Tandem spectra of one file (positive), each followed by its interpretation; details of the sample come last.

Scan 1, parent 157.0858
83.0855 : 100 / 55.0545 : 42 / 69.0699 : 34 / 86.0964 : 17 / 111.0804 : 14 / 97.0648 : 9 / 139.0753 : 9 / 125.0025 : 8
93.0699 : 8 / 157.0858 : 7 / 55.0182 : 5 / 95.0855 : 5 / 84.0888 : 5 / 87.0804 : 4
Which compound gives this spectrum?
Precursor ion composition C8H13O3+; no structure assigned. RT 2.8 min.
Fragment ions: m/z 157.0858 precursor; m/z 139.0753 C8H11O2+ (loss of H2O); m/z 111.0804 C7H11O+ (loss of CH2O2); m/z 97.0648 C6H9O+ (loss of C2H4O2); m/z 95.0855 C7H11+ (loss of CH2O3); m/z 93.0699 C7H9+ (loss of CH2O2 + H2O); m/z 87.0804 C5H11O+ (loss of C3H2O2); m/z 83.0855 C6H11+ (loss of C2H2O3); m/z 69.0699 C5H9+ (loss of C3H4O3); m/z 55.0545 C4H7+; m/z 55.0182 C3H3O+

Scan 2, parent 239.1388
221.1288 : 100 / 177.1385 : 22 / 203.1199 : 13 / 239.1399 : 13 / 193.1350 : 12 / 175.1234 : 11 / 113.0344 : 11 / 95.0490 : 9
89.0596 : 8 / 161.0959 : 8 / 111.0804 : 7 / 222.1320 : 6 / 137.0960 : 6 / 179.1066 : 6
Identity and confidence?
Ion C12H19N2O3+, likely [M+H]+ of C12H18N2O3; structure open. RT 2.8 min.
Possible structures for C12H18N2O3 [M+H]+ (probability): O=C(O)CCCCCCCC(=O)c1cnc[nH]1 (in silico): 19%; other: 81%
Fragment ions: m/z 239.1399 precursor; m/z 221.1288 C12H17N2O2+ (loss of H2O); m/z 179.1066 C11H15O2+ (loss of CH4N2O); m/z 177.1385 C11H17N2+ (loss of CH2O3); m/z 175.1234 C11H15N2+ (loss of CH2O2 + H2O); m/z 161.0959 C11H13O+ (loss of CH6N2O2); m/z 137.0960 C9H13O+; m/z 113.0344 C4H5N2O2+; m/z 111.0804 C7H11O+; m/z 95.0490 C6H7O+

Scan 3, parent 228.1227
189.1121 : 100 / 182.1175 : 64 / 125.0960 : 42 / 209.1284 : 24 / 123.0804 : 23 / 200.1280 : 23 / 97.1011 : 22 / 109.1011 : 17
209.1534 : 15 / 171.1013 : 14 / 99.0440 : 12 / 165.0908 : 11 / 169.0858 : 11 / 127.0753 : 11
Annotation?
The ion is C11H18NO4+. RT 2.9 min.
Fragment ions: m/z 200.1280 C10H18NO3+ (loss of CO); m/z 189.1121 C9H17O4+ (loss of C2HN); m/z 182.1175 C10H16NO2+ (loss of CH2O2); m/z 171.1013 C9H15O3+ (loss of C2H3NO); m/z 169.0858 C9H13O3+ (loss of C2H5NO); m/z 165.0908 C10H13O2+ (loss of CH5NO2); m/z 127.0753 C7H11O2+; m/z 125.0960 C8H13O+; m/z 123.0804 C8H11O+; m/z 109.1011 C8H13+; m/z 99.0440 C5H7O2+; m/z 97.1011 C7H13+

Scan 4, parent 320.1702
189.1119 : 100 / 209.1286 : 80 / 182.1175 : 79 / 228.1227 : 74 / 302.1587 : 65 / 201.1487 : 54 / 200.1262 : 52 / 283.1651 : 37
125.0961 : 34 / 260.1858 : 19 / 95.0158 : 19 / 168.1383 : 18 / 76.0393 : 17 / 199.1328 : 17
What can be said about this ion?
Ion C14H26NO7+, likely [M+H]+ of C14H25NO7; structure open. Likely class: Carboxylic acids and derivatives. RT 2.9 min.
Possible structures for C14H25NO7 [M+H]+ (probability): O=C(O)CNC(=O)CCCCCCCC(=O)OCC(O)CO (in silico): 18%; other: 82%
Fragment ions: m/z 302.1587 C14H24NO6+ (loss of H2O); m/z 228.1227 C11H18NO4+ (loss of C3H8O3); m/z 201.1487 C11H21O3+; m/z 199.1328 C11H19O3+; m/z 189.1119 C9H17O4+; m/z 182.1175 C10H16NO2+; m/z 168.1383 C10H18NO+; m/z 125.0961 C8H13O+; m/z 76.0393 C2H6NO2+

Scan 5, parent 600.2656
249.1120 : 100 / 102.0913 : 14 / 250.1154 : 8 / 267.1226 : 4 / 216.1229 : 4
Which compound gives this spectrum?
The ion is C28H42NO13+. Likely class: Lignan glycosides. RT 2.9 min.
Fragment ions: m/z 267.1226 C14H19O5+; m/z 249.1120 C14H17O4+; m/z 216.1229 C10H18NO4+

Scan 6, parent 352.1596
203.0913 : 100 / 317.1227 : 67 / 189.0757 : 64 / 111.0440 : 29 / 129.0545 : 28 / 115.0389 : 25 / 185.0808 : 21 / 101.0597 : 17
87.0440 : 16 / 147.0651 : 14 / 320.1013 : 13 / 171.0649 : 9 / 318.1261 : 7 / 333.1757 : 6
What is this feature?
Ion C14H26NO9+, likely [M+NH4]+ of C14H22O9; structure open. RT 3.0 min.
Fragment ions: m/z 317.1227 C14H21O8+ (loss of H2O + NH3); m/z 203.0913 C9H15O5+; m/z 189.0757 C8H13O5+; m/z 185.0808 C9H13O4+; m/z 171.0649 C8H11O4+; m/z 147.0651 C6H11O4+; m/z 129.0545 C6H9O3+; m/z 115.0389 C5H7O3+; m/z 111.0440 C6H7O2+; m/z 101.0597 C5H9O2+; m/z 87.0440 C4H7O2+

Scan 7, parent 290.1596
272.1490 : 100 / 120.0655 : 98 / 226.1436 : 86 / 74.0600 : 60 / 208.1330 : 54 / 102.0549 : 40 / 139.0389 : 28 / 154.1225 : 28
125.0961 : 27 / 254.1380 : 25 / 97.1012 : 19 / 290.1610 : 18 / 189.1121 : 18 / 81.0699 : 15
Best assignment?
Ion C13H24NO6+, likely [M+H]+ of C13H23NO6; structure open. RT 3.0 min.
Possible structures for C13H23NO6 [M+H]+ (probability): CC(O)C(NC(=O)CCCCCCCC(=O)O)C(=O)O (in silico): 15%; other: 85%
Fragment ions: m/z 290.1610 precursor; m/z 272.1490 C13H22NO5+ (loss of H2O); m/z 254.1380 C13H20NO4+ (loss of 2 H2O); m/z 226.1436 C12H20NO3+ (loss of CH2O2 + H2O); m/z 208.1330 C12H18NO2+ (loss of CH6O4); m/z 189.1121 C9H17O4+; m/z 154.1225 C9H16NO+; m/z 139.0389 C7H7O3+; m/z 125.0961 C8H13O+; m/z 120.0655 C4H10NO3+; m/z 102.0549 C4H8NO2+; m/z 97.1012 C7H13+; m/z 81.0699 C6H9+; m/z 74.0600 C3H8NO+

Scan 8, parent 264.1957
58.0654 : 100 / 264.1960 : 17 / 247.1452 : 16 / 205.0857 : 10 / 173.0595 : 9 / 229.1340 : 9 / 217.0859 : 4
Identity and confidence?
Ion C16H26NO2+, likely [M+H]+ of C16H25NO2; structure open. RT 3.0 min.
Possible structures for C16H25NO2 [M+H]+ (probability): Tramadol, COc1cccc(C2(O)CCCCC2CN(C)C)c1: 7%; Desvenlafaxine, CN(C)CC(c1ccc(O)cc1)C1(O)CCCCC1: 3%; other: 90%
Fragment ions: m/z 264.1960 precursor; m/z 58.0654 C3H8N+

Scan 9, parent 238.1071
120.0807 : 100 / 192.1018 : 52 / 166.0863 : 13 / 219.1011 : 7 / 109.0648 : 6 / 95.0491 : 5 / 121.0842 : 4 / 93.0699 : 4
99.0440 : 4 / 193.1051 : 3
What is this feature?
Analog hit: Phe-C4:0 | CCCC(=O)NC(Cc1ccccc1)C(=O)O | [M+H]+ | delta +1.9793 | +O -CH2. (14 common, 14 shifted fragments) Formula C12H15NO4, [M+H]+. The link is tentative. RT 3.1 min.
Fragment ions: m/z 192.1018 C11H14NO2+ (loss of CH2O2); m/z 166.0863 C9H12NO2+ (loss of C3H4O2); m/z 120.0807 C8H10N+; m/z 109.0648 C7H9O+; m/z 99.0440 C5H7O2+; m/z 95.0491 C6H7O+; m/z 93.0699 C7H9+

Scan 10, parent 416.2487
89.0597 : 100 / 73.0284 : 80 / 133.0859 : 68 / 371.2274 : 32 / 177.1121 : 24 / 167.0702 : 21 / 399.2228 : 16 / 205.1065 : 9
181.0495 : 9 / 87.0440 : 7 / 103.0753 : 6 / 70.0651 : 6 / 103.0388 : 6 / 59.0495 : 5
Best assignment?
Ion C17H38NO10+, likely [M+NH4]+ of C17H34O10; structure open. RT 3.1 min.
Possible structures for C17H34O10 [M+NH4]+ (probability): O=COCCOCCOCCOCCOCCOCCOCCOCCO (in silico): 13%; O=C(O)CCOCCOCCOCCOCCOCCOCCOCCO: 6%; COC(=O)COCCOCCOCCOCCOCCOCCOCCO: 3%; other: 78%
Fragment ions: m/z 399.2228 C17H35O10+ (loss of NH3); m/z 371.2274 C16H35O9+ (loss of CH3NO); m/z 205.1065 C9H17O5+; m/z 181.0495 C9H9O4+; m/z 177.1121 C8H17O4+; m/z 167.0702 C9H11O3+; m/z 133.0859 C6H13O3+; m/z 103.0753 C5H11O2+; m/z 103.0388 C4H7O3+; m/z 89.0597 C4H9O2+; m/z 87.0440 C4H7O2+; m/z 73.0284 C3H5O2+; m/z 59.0495 C3H7O+

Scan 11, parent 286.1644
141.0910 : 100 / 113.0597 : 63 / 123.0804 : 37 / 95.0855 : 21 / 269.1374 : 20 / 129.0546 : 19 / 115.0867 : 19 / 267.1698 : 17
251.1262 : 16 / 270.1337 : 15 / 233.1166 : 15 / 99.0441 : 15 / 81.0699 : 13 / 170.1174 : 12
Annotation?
The ion is C14H24NO5+. RT 3.1 min.
Fragment ions: m/z 270.1337 C13H20NO5+ (loss of CH4); m/z 269.1374 C14H21O5+ (loss of NH3); m/z 233.1166 C14H17O3+ (loss of 2 H2O + NH3); m/z 170.1174 C9H16NO2+; m/z 141.0910 C8H13O2+; m/z 129.0546 C6H9O3+; m/z 123.0804 C8H11O+; m/z 113.0597 C6H9O2+; m/z 99.0441 C5H7O2+; m/z 95.0855 C7H11+; m/z 81.0699 C6H9+

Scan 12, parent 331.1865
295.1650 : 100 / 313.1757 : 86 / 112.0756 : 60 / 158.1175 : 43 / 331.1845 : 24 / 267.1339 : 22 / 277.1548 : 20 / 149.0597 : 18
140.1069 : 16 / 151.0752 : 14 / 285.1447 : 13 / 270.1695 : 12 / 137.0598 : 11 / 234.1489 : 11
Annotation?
Ion C15H27N2O6+, likely [M+H]+ of C15H26N2O6; structure open. RT 3.1 min.
Fragment ions: m/z 331.1845 precursor; m/z 313.1757 C15H25N2O5+ (loss of H2O); m/z 295.1650 C15H23N2O4+ (loss of 2 H2O); m/z 285.1447 C13H21N2O5+ (loss of C2H6O); m/z 277.1548 C15H21N2O3+ (loss of 3 H2O); m/z 270.1695 C14H24NO4+ (loss of CH3NO2); m/z 267.1339 C13H19N2O4+ (loss of C2H8O2); m/z 234.1489 C14H20NO2+ (loss of CH7NO4); m/z 158.1175 C8H16NO2+; m/z 151.0752 C9H11O2+; m/z 149.0597 C9H9O2+; m/z 140.1069 C8H14NO+; m/z 137.0598 C8H9O2+; m/z 112.0756 C6H10NO+

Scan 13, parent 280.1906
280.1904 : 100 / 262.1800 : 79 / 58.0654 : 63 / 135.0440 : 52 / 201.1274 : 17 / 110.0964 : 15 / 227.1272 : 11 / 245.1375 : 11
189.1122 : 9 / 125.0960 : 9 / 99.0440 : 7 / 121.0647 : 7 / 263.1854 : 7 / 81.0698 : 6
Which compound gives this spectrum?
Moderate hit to Tramadol N-Oxide, COc1cccc(C2(O)CCCCC2C[N+](C)(C)[O-])c1; C16H25NO3 as [M+H]+. The formula is firmer than the structure. RT 3.2 min.
Fragment ions: m/z 280.1904 precursor; m/z 262.1800 C16H24NO2+ (loss of H2O); m/z 201.1274 C14H17O+ (loss of C2H9NO2); m/z 135.0440 C8H7O2+; m/z 121.0647 C8H9O+; m/z 110.0964 C7H12N+; m/z 81.0698 C6H9+; m/z 58.0654 C3H8N+

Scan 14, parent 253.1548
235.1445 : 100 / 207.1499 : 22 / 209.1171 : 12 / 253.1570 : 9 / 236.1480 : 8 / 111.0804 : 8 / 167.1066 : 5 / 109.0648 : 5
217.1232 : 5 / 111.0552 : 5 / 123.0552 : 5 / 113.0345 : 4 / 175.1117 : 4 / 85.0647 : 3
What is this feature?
The ion is C13H21N2O3+. RT 3.3 min.
Fragment ions: m/z 253.1570 precursor; m/z 235.1445 C13H19N2O2+ (loss of H2O); m/z 209.1171 C12H17O3+ (loss of CH4N2); m/z 207.1499 C12H19N2O+ (loss of CH2O2); m/z 167.1066 C10H15O2+ (loss of C3H6N2O); m/z 123.0552 C6H7N2O+; m/z 113.0345 C4H5N2O2+; m/z 111.0804 C7H11O+; m/z 111.0552 C5H7N2O+; m/z 109.0648 C7H9O+

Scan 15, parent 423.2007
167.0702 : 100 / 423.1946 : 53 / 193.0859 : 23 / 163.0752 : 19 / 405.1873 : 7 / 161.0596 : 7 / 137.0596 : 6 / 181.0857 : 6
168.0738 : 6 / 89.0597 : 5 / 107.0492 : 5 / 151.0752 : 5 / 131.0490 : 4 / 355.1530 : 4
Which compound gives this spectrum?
No confident match or formula. RT 3.4 min.

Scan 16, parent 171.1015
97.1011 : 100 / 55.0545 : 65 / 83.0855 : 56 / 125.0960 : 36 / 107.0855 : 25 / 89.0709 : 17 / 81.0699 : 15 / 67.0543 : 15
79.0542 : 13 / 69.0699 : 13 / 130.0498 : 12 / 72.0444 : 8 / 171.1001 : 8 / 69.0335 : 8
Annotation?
The ion is C9H15O3+. Likely class: Lactones. RT 3.4 min.
Fragment ions: m/z 171.1001 precursor; m/z 125.0960 C8H13O+ (loss of CH2O2); m/z 107.0855 C8H11+ (loss of CH2O2 + H2O); m/z 97.1011 C7H13+ (loss of C2H2O3); m/z 83.0855 C6H11+ (loss of C3H4O3); m/z 81.0699 C6H9+ (loss of C3H6O3); m/z 79.0542 C6H7+ (loss of C3H8O3); m/z 69.0699 C5H9+; m/z 69.0335 C4H5O+; m/z 67.0543 C5H7+; m/z 55.0545 C4H7+

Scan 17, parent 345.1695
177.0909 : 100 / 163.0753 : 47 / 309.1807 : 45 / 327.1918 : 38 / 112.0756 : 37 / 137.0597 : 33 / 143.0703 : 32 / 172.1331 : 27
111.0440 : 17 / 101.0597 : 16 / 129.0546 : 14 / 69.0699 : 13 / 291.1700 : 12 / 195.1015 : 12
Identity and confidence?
The ion is C20H25O5+. RT 3.5 min.
Fragment ions: m/z 195.1015 C11H15O3+; m/z 177.0909 C11H13O2+; m/z 163.0753 C10H11O2+; m/z 143.0703 C7H11O3+; m/z 137.0597 C8H9O2+; m/z 129.0546 C6H9O3+; m/z 111.0440 C6H7O2+; m/z 101.0597 C5H9O2+; m/z 69.0699 C5H9+

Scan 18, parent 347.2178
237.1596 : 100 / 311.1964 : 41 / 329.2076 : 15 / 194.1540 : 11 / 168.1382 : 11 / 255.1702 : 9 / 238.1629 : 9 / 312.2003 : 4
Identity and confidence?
Ion C16H31N2O6+, likely [M+H]+ of C16H30N2O6; structure open. RT 3.6 min.
Fragment ions: m/z 329.2076 C16H29N2O5+ (loss of H2O); m/z 311.1964 C16H27N2O4+ (loss of 2 H2O); m/z 255.1702 C13H23N2O3+ (loss of C3H8O3); m/z 237.1596 C13H21N2O2+; m/z 194.1540 C12H20NO+; m/z 168.1382 C10H18NO+

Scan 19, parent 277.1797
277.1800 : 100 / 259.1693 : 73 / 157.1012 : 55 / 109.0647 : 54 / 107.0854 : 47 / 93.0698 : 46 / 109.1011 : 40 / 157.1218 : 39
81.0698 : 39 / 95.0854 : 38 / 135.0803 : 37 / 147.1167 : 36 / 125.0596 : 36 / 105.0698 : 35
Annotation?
The ion is C17H25O3+. RT 3.6 min.
Fragment ions: m/z 277.1800 precursor; m/z 259.1693 C17H23O2+ (loss of H2O); m/z 157.1218 C9H17O2+; m/z 157.1012 C12H13+; m/z 147.1167 C11H15+; m/z 135.0803 C9H11O+; m/z 125.0596 C7H9O2+; m/z 109.1011 C8H13+; m/z 109.0647 C7H9O+; m/z 107.0854 C8H11+; m/z 105.0698 C8H9+; m/z 95.0854 C7H11+; m/z 93.0698 C7H9+; m/z 81.0698 C6H9+

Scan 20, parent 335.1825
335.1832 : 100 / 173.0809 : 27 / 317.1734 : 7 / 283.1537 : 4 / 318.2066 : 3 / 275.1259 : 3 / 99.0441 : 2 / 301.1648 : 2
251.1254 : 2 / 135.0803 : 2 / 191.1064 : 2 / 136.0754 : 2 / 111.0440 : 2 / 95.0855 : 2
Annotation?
Ion C17H28NaO5+, likely [M+Na]+ of C17H28O5; structure open. RT 3.6 min.
Fragment ions: m/z 335.1832 precursor; m/z 317.1734 C17H26NaO4+ (loss of H2O); m/z 283.1537 C15H23O5+ (loss of C2H5Na); m/z 275.1259 C14H20NaO4+ (loss of C3H8O); m/z 251.1254 C12H20NaO4+ (loss of C5H8O); m/z 191.1064 C12H15O2+; m/z 173.0809 C8H13O4+; m/z 135.0803 C9H11O+; m/z 111.0440 C6H7O2+; m/z 99.0441 C5H7O2+; m/z 95.0855 C7H11+

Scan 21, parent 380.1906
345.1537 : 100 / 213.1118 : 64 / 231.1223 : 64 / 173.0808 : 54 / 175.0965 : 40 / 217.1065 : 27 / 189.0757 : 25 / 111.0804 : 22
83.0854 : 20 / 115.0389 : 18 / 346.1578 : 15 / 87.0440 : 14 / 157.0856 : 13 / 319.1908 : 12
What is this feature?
Ion C16H30NO9+, likely [M+NH4]+ of C16H26O9; structure open. RT 3.7 min.
Fragment ions: m/z 345.1537 C16H25O8+ (loss of H2O + NH3); m/z 231.1223 C11H19O5+; m/z 217.1065 C10H17O5+; m/z 213.1118 C11H17O4+; m/z 189.0757 C8H13O5+; m/z 175.0965 C8H15O4+; m/z 173.0808 C8H13O4+; m/z 157.0856 C8H13O3+; m/z 115.0389 C5H7O3+; m/z 111.0804 C7H11O+; m/z 87.0440 C4H7O2+; m/z 83.0854 C6H11+

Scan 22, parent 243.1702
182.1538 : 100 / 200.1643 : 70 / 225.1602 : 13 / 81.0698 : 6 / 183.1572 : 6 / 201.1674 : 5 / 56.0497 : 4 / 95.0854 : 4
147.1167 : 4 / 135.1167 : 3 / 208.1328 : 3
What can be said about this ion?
Ion C12H23N2O3+, likely [M+H]+ of C12H22N2O3; structure open. RT 3.7 min.
Fragment ions: m/z 225.1602 C12H21N2O2+ (loss of H2O); m/z 200.1643 C11H22NO2+ (loss of HNCO); m/z 182.1538 C11H20NO+ (loss of CH3NO2); m/z 81.0698 C6H9+; m/z 56.0497 C3H6N+

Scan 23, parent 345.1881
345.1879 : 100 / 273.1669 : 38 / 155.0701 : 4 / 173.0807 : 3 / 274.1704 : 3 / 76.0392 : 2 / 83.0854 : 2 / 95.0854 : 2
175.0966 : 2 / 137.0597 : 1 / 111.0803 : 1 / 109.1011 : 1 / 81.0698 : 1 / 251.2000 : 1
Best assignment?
Ion C15H30NaO7+, likely [M+Na]+ of C15H30O7; structure open. RT 3.7 min.
Possible structures for C15H30O7 [M+Na]+ (probability): CCCCOCCOCCOCCOCCOCCC(=O)O: 45%; CC(O)COC(C)COC(C)COC(C)COCCC(=O)O: 4%; CC(O)COC(C)COC(C)COC(C)COC(C)C(=O)O (in silico): 3%; CC(C)COCCOCCOCCOCCOCCC(=O)O (in silico): 3%; other: 45%
Fragment ions: m/z 345.1879 precursor; m/z 273.1669 C12H26NaO5+ (loss of C3H4O2); m/z 175.0966 C8H15O4+; m/z 173.0807 C8H13O4+; m/z 155.0701 C8H11O3+; m/z 95.0854 C7H11+; m/z 83.0854 C6H11+

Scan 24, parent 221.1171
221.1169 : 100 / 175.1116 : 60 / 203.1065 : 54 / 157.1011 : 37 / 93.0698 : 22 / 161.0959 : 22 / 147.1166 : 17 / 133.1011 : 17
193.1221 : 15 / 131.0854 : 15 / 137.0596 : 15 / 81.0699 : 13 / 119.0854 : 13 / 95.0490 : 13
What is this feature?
Ion C13H17O3+, likely [M+H]+ of C13H16O3; structure open. RT 3.8 min.
Fragment ions: m/z 221.1169 precursor; m/z 203.1065 C13H15O2+ (loss of H2O); m/z 193.1221 C12H17O2+ (loss of CO); m/z 175.1116 C12H15O+ (loss of CH2O2); m/z 161.0959 C11H13O+ (loss of C2H4O2); m/z 157.1011 C12H13+ (loss of CH2O2 + H2O); m/z 147.1166 C11H15+ (loss of C2H2O3); m/z 137.0596 C8H9O2+ (loss of C5H8O); m/z 133.1011 C10H13+ (loss of C3H4O3); m/z 131.0854 C10H11+ (loss of C3H6O3); m/z 119.0854 C9H11+; m/z 95.0490 C6H7O+; m/z 93.0698 C7H9+; m/z 81.0699 C6H9+

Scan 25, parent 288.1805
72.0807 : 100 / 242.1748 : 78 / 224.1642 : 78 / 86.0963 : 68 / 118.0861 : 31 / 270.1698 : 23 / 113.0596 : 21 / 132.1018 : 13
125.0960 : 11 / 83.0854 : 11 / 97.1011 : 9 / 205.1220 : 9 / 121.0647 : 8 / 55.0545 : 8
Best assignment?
Ion C14H26NO5+, likely [M+H]+ of C14H25NO5; structure open. Likely class: Carboxylic acids and derivatives. RT 3.8 min.
Possible structures for C14H25NO5 [M+H]+ (probability): CC(C)C(NC(=O)CCCCCCCC(=O)O)C(=O)O (in silico): 18%; other: 82%
Fragment ions: m/z 270.1698 C14H24NO4+ (loss of H2O); m/z 242.1748 C13H24NO3+ (loss of CH2O2); m/z 224.1642 C13H22NO2+ (loss of CH2O2 + H2O); m/z 205.1220 C13H17O2+ (loss of CH9NO3); m/z 132.1018 C6H14NO2+; m/z 125.0960 C8H13O+; m/z 121.0647 C8H9O+; m/z 118.0861 C5H12NO2+; m/z 113.0596 C6H9O2+; m/z 97.1011 C7H13+; m/z 86.0963 C5H12N+; m/z 83.0854 C6H11+; m/z 72.0807 C4H10N+; m/z 55.0545 C4H7+

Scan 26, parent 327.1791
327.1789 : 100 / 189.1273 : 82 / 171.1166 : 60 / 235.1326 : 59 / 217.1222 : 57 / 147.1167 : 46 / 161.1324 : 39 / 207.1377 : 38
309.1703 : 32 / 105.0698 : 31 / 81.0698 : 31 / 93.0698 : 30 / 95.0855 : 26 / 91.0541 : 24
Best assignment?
Formula only (level 4): ion C17H27O6+; adduct uncertain. RT 3.9 min.
Fragment ions: m/z 327.1789 precursor; m/z 309.1703 C17H25O5+ (loss of H2O); m/z 235.1326 C14H19O3+ (loss of C3H8O3); m/z 217.1222 C14H17O2+; m/z 207.1377 C13H19O2+; m/z 189.1273 C13H17O+; m/z 171.1166 C13H15+; m/z 161.1324 C12H17+; m/z 147.1167 C11H15+; m/z 105.0698 C8H9+; m/z 95.0855 C7H11+; m/z 93.0698 C7H9+; m/z 91.0541 C7H7+; m/z 81.0698 C6H9+

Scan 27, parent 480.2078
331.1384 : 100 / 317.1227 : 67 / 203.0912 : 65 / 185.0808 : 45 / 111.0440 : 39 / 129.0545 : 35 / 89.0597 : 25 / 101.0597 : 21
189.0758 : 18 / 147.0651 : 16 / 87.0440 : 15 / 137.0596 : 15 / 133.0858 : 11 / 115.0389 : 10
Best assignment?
Ion C20H34NO12+, likely [M+NH4]+ of C20H30O12; structure open. RT 3.9 min.
Fragment ions: m/z 331.1384 C15H23O8+; m/z 317.1227 C14H21O8+; m/z 203.0912 C9H15O5+; m/z 189.0758 C8H13O5+; m/z 185.0808 C9H13O4+; m/z 147.0651 C6H11O4+; m/z 137.0596 C8H9O2+; m/z 133.0858 C6H13O3+; m/z 129.0545 C6H9O3+; m/z 115.0389 C5H7O3+; m/z 111.0440 C6H7O2+; m/z 101.0597 C5H9O2+; m/z 89.0597 C4H9O2+; m/z 87.0440 C4H7O2+

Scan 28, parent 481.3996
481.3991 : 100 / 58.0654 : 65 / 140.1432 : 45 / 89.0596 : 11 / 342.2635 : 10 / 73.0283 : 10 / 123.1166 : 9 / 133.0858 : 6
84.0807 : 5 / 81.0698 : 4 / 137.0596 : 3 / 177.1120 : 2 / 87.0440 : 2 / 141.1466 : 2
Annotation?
Bis(2,2,6,6-tetramethyl-4-piperidyl)sebacate, C28H52N2O4, [M+H]+, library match (level 2). SMILES CC1(C)CC(OC(=O)CCCCCCCCC(=O)OC2CC(C)(C)NC(C)(C)C2)CC(C)(C)N1. Compound class: Fatty Acyls. RT 4.0 min.
Fragment ions: m/z 481.3991 precursor; m/z 342.2635 C19H36NO4+ (*OC(=O)CCCCCCCCC(=O)OC1CC(C)(C)NC(C)(C)C1); m/z 140.1432 C9H18N+ (*C1CC(C)(C)NC(C)(C)C1); m/z 123.1166 C9H15+; m/z 84.0807 C5H10N+ tetrahydropyridinium (piperidine type); m/z 81.0698 C6H9+; m/z 73.0283 C3H5O2+; m/z 58.0654 C3H8N+

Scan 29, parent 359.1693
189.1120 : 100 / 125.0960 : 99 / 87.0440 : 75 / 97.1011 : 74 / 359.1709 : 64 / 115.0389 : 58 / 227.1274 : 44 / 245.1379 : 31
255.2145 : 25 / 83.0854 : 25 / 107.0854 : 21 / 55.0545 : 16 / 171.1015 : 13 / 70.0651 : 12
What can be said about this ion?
Formula C17H26O8 ([M+H]+), rings plus double bonds: 5. No structure assigned. RT 4.0 min.
Fragment ions: m/z 359.1709 precursor; m/z 245.1379 C12H21O5+; m/z 227.1274 C12H19O4+; m/z 189.1120 C9H17O4+; m/z 171.1015 C9H15O3+; m/z 125.0960 C8H13O+; m/z 115.0389 C5H7O3+; m/z 107.0854 C8H11+; m/z 97.1011 C7H13+; m/z 87.0440 C4H7O2+; m/z 83.0854 C6H11+; m/z 55.0545 C4H7+

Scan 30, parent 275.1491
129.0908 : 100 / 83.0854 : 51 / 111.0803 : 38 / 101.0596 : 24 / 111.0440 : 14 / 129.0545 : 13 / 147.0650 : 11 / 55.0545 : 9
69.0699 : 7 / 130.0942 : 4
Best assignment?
Ion C13H23O6+, likely [M+H]+ of C13H22O6; structure open. RT 4.0 min.
Fragment ions: m/z 147.0650 C6H11O4+; m/z 129.0908 C7H13O2+; m/z 129.0545 C6H9O3+; m/z 111.0803 C7H11O+; m/z 111.0440 C6H7O2+; m/z 101.0596 C5H9O2+; m/z 83.0854 C6H11+; m/z 69.0699 C5H9+; m/z 55.0545 C4H7+

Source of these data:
Source given for the study: built environment
Instrument: Q Exactive
Study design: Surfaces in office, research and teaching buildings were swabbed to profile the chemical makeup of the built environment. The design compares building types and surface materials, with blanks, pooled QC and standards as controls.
Surface location: stair_handrail
Material: metal surface swab
Setting: office building
Extract: 50% ethanol
Method: C18 positive ESI Q Exactive Plus
Title: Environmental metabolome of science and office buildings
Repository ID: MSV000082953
